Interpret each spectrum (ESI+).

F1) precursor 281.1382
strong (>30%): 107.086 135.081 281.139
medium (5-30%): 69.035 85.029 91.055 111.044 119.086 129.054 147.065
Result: Ion formula C15H21O5+; adduct and structure open. (p = 0.99). It comes off at 38 s.
Assigned peaks: 85.029 C4H5O2+; 107.086 C8H11+; 111.044 C6H7O2+; 119.086 C9H11+; 129.054 C6H9O3+; 135.081 C9H11O+; 147.065 C6H11O4+; 281.139 C15H21O5+ precursor

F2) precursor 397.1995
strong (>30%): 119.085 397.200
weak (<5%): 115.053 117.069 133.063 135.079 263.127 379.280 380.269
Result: Ion formula C24H29O5+; adduct and structure open. (p = 0.96). It comes off at 38 s.
Possible structures for C24H30O6 [M+H-H2O]+ (probability): Dimethyldibenzylidene sorbitol, Cc1ccc(C2OC3COC(c4ccc(C)c(C)c4)OC3C(C(O)CO)O2)cc1C 21%; Cc1ccc(C)c(C2OC3COC(c4cc(C)ccc4C)OC3C(C(O)CO)O2)c1 7%; other 72%
Assigned peaks: 119.085 C9H11+; 133.063 C9H9O+; 263.127 C15H19O4+; 397.200 C24H29O5+ precursor

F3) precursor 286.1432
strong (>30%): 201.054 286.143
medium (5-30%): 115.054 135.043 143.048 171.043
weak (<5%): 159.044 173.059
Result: Piperine, C17H19NO3, [M+H]+, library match (level 2). SMILES O=C(C=CC=Cc1ccc2c(c1)OCO2)N1CCCCC1. Class: Alkaloids and derivatives. It comes off at 40 s.
Assigned peaks: 115.054 C9H7+; 135.043 C8H7O2+; 143.048 C10H7O+; 159.044 C10H7O2+; 171.043 C11H7O2+; 173.059 C11H9O2+ (*C=CC=Cc1ccc2c(c1)OCO2); 201.054 C12H9O3+ (*C(=O)C=CC=Cc1ccc2c(c1)OCO2); 286.143 C17H20NO3+ precursor

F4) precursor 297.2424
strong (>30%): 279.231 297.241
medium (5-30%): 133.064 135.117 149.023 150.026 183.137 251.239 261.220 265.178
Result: Ion formula C18H33O3+; adduct and structure open. (p = 1.00). It comes off at 53 s.
Assigned peaks: 133.064 C9H9O+; 135.117 C10H15+; 183.137 C11H19O2+; 261.220 C18H29O+; 279.231 C18H31O2+; 297.241 C18H33O3+ precursor

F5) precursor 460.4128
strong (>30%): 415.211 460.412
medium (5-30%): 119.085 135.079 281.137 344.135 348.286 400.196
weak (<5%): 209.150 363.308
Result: Unassigned. It comes off at 56 s.

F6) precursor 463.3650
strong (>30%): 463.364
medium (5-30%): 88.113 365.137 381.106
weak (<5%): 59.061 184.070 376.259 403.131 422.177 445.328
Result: Unknown. It comes off at 57 s.

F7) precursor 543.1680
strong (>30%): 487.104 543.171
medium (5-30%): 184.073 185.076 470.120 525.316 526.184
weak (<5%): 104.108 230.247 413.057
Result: Unknown. It comes off at 60 s.

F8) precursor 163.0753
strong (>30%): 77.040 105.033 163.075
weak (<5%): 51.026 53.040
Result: Ion formula C10H11O2+; adduct and structure open. May be an in-source fragment. (p = 0.90). It comes off at 60 s.
Assigned peaks: 105.033 C7H5O+; 163.075 C10H11O2+ precursor

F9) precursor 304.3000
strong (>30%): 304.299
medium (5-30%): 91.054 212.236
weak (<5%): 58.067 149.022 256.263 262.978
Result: Benzododecinium, CCCCCCCCCCCC[N+](C)(C)Cc1ccccc1 or a close isomer (C21H38N, [M]+). Class: Benzene and substituted derivatives. (p = 0.95). It comes off at 61 s.
Possible structures for C21H38N [M]+ (probability): Benzododecinium, CCCCCCCCCCCC[N+](C)(C)Cc1ccccc1 95%; other 5%
Assigned peaks: 91.054 C7H7+; 212.236 C14H30N+; 304.299 C21H38N+ precursor

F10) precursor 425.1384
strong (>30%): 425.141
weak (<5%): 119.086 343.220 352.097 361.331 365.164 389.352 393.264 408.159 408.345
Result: Not annotated. It comes off at 61 s.

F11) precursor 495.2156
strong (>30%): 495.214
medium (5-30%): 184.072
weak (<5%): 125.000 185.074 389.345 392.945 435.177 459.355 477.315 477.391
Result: Unknown. It comes off at 62 s.

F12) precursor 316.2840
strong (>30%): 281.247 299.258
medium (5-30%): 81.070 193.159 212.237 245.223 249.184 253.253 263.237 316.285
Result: Ion formula C18H38NO3+; adduct and structure open. Class: Fatty Acyls. (p = 1.00). It comes off at 63 s.
Assigned peaks: 81.070 C6H9+; 212.237 C14H30N+; 253.253 C17H33O+; 263.237 C18H31O+; 281.247 C18H33O2+; 299.258 C18H35O3+; 316.285 C18H38NO3+ precursor

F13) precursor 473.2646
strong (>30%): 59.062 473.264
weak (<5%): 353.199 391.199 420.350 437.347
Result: Not annotated. It comes off at 64 s.

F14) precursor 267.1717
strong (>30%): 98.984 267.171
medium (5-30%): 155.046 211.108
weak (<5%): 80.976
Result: [M+H]+ of C12H27O4P: Tributyl phosphate, CCCCOP(=O)(OCCCC)OCCCC. Class: Organic phosphoric acids and derivatives. (p = 0.92). It comes off at 68 s.
Possible structures for C12H27O4P [M+H]+ (probability): Tributyl phosphate, CCCCOP(=O)(OCCCC)OCCCC 92%; other 8%
Assigned peaks: 98.984 H4O4P+; 155.046 C4H12O4P+; 211.108 C8H20O4P+ (*OP(=O)(OCCCC)OCCCC); 267.171 C12H28O4P+ precursor

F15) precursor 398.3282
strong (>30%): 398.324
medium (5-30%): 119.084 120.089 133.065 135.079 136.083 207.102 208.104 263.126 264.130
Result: Level 3: CAR 16:1 | C23H43NO4 | [M+H]+. The chain is known only by its carbons and double bonds. It comes off at 69 s.
Assigned peaks: 119.084 C9H11+; 133.065 C9H9O+; 135.079 C9H11O+; 207.102 C12H15O3+; 398.324 C23H44NO4+ precursor

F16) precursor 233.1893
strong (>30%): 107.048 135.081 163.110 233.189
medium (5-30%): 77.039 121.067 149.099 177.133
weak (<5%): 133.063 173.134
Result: Ion formula C16H25O+; adduct and structure open. (p = 1.00). It comes off at 76 s.
Assigned peaks: 77.039 C6H5+; 107.048 C7H7O+; 135.081 C9H11O+; 163.110 C11H15O+; 233.189 C16H25O+ precursor

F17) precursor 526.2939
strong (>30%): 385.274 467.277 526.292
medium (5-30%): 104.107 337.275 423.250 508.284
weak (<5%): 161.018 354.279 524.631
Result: Lipid: LPE 22:6 (C27H44NO7P, [M+H]+). The chain is known only by its carbons and double bonds. It comes off at 79 s.
Assigned peaks: 354.279 C24H36NO+; 385.274 C25H37O3+; 467.277 C25H42NO5P+•; 508.284 C27H43NO6P+; 526.292 C27H45NO7P+ precursor

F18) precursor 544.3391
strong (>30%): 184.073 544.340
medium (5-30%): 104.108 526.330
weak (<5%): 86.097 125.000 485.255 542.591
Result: [M+H]+ of LPC 20:4, C28H50NO7P (rule-based lipid annotation). It comes off at 79 s.
Assigned peaks: 125.000 C2H6O4P+; 184.073 C5H15NO4P+; 526.330 C28H49NO6P+; 544.340 C28H51NO7P+ precursor

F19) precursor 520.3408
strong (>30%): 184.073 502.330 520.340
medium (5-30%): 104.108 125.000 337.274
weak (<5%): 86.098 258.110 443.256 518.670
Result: LPC 18:2, C26H50NO7P, [M+H]+; lysophosphatidylcholine by its class-specific fragments. Double-bond position and branching are not determined. It comes off at 82 s.
Assigned peaks: 125.000 C2H6O4P+; 184.073 C5H15NO4P+; 258.110 C8H21NO6P+; 337.274 C21H37O3+; 502.330 C26H49NO6P+; 520.340 C26H51NO7P+ precursor

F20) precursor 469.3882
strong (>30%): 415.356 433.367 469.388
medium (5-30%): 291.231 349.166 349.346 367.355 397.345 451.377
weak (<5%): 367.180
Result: Ion C28H53O5+, likely [M+H]+ of C28H52O5; structure open. (p = 0.87). It comes off at 87 s.
Assigned peaks: 349.346 C24H45O+; 367.355 C24H47O2+; 397.345 C28H45O+; 415.356 C28H47O2+; 433.367 C28H49O3+; 451.377 C28H51O4+; 469.388 C28H53O5+ precursor

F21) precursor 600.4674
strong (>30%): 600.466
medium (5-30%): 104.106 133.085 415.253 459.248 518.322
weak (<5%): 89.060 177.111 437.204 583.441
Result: Ion formula C30H66NO10+; adduct and structure open. Class: Organooxygen compounds. (p = 1.00). It comes off at 92 s.
Assigned peaks: 89.060 C4H9O2+; 133.085 C6H13O3+; 177.111 C8H17O4+; 415.253 C18H39O10+; 583.441 C30H63O10+; 600.466 C30H66NO10+ precursor

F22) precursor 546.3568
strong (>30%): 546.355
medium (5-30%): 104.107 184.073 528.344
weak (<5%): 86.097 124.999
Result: Fragments are those of a lysophosphatidylcholine. Mass fits LPC 20:3, C28H52NO7P, as [M+H]+. It comes off at 94 s.
Assigned peaks: 104.107 C5H14NO+; 124.999 C2H6O4P+; 184.073 C5H15NO4P+; 528.344 C28H51NO6P+; 546.355 C28H53NO7P+ precursor

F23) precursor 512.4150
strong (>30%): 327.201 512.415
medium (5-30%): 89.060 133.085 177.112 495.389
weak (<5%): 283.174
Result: Ion C26H58NO8+, likely [M+NH4]+ of C26H54O8; structure open. Class: Organooxygen compounds. (p = 0.97). It comes off at 96 s.
Possible structures for C26H54O8 [M+NH4]+ (probability): Dodecylheptaglycol, CCCCCCCCCCCCOCCOCCOCCOCCOCCOCCOCCO 18%; CCCCCCCCCCC(C)OCCOCCOCCOCCOCCOCCOCCO (in silico) 7%; CCCCCCCC(CCCC)OCCOCCOCCOCCOCCOCCOCCO 6%; other 69%
Assigned peaks: 89.060 C4H9O2+; 133.085 C6H13O3+; 177.112 C8H17O4+; 327.201 C14H31O8+; 495.389 C26H55O8+; 512.415 C26H58NO8+ precursor

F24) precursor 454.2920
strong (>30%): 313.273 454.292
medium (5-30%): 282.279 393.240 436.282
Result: Lipid: LPE 16:0 (C21H44NO7P, [M+H]+). It comes off at 102 s.
Assigned peaks: 282.279 C18H36NO+; 313.273 C19H37O3+; 393.240 C19H38O6P+; 436.282 C21H43NO6P+; 454.292 C21H45NO7P+ precursor

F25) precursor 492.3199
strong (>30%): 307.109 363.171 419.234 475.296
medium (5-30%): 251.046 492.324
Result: Ion C28H47NO4P+, likely [M+NH4]+ of C28H43O4P; structure open. Class: Organic phosphoric acids and derivatives. (p = 0.94). It comes off at 104 s.
Possible structures for C28H43O4P [M+NH4]+ (probability): bis(2,4-ditert-butylphenyl) hydrogen phosphate, CC(C)(C)c1ccc(OP(=O)(O)Oc2ccc(C(C)(C)C)cc2C(C)(C)C)c(C(C)(C)C)c1 51%; other 49%
Assigned peaks: 251.046 C12H12O4P+; 307.109 C16H20O4P+; 363.171 C20H28O4P+; 419.234 C24H36O4P+; 475.296 C28H44O4P+; 492.324 C28H47NO4P+ precursor

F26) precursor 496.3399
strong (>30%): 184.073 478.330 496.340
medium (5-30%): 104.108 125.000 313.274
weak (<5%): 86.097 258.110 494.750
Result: Level 3: LPC 16:0 | C24H50NO7P | [M+H]+. It comes off at 105 s.
Assigned peaks: 104.108 C5H14NO+; 125.000 C2H6O4P+; 184.073 C5H15NO4P+; 313.274 C19H37O3+; 478.330 C24H49NO6P+; 496.340 C24H51NO7P+ precursor

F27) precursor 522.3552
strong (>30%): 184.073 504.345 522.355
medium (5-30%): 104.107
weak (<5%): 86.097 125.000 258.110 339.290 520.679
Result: Lipid: LPC 18:1 (C26H52NO7P, [M+H]+). It comes off at 106 s.
Assigned peaks: 86.097 C5H12N+; 104.107 C5H14NO+; 125.000 C2H6O4P+; 184.073 C5H15NO4P+; 339.290 C21H39O3+; 504.345 C26H51NO6P+; 522.355 C26H53NO7P+ precursor

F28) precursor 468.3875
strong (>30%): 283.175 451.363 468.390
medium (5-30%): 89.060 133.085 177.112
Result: Ion C24H54NO7+, likely [M+NH4]+ of C24H50O7; structure open. Class: Organooxygen compounds. (p = 0.98). It comes off at 106 s.
Possible structures for C24H50O7 [M+NH4]+ (probability): Hexaethylene glycol monododecyl ether, CCCCCCCCCCCCOCCOCCOCCOCCOCCOCCO 45%; CCCCCCCCCCC(C)OCCOCCOCCOCCOCCOCCO (in silico) 4%; CCCCCCCC(CCCC)OCCOCCOCCOCCOCCOCCO 3%; other 48%
Assigned peaks: 283.175 C12H27O7+; 451.363 C24H51O7+; 468.390 C24H54NO7+ precursor

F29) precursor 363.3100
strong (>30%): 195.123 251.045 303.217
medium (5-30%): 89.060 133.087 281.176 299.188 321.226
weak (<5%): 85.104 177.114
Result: Ion C20H43O5+, likely [M+H]+ of C20H42O5; structure open. Class: Organooxygen compounds. (p = 0.93). It comes off at 109 s.
Possible structures for C20H42O5 [M+H]+ (probability): 3,6,9,12-Tetraoxatetracosan-1-ol, CCCCCCCCCCCCOCCOCCOCCOCCO 49%; other 51%
Assigned peaks: 195.123 C8H19O5+

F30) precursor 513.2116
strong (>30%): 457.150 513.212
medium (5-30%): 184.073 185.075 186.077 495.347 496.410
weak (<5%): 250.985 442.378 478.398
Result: Not annotated. It comes off at 112 s.

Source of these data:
Source: Homo sapiens
Genotype: GCKR wild type overexpression
Time: 24 h
Strain: Huh7 Lok cell line
Method: QTOF positive mode
Material: cells
Dose: 200 uM
Treatment: oleic acid
Medium: delipidated serum DMEM
Dataset: Metabolomics Workbench ST000685 - GNPS - Lipidomics analysis for human liver cell lines
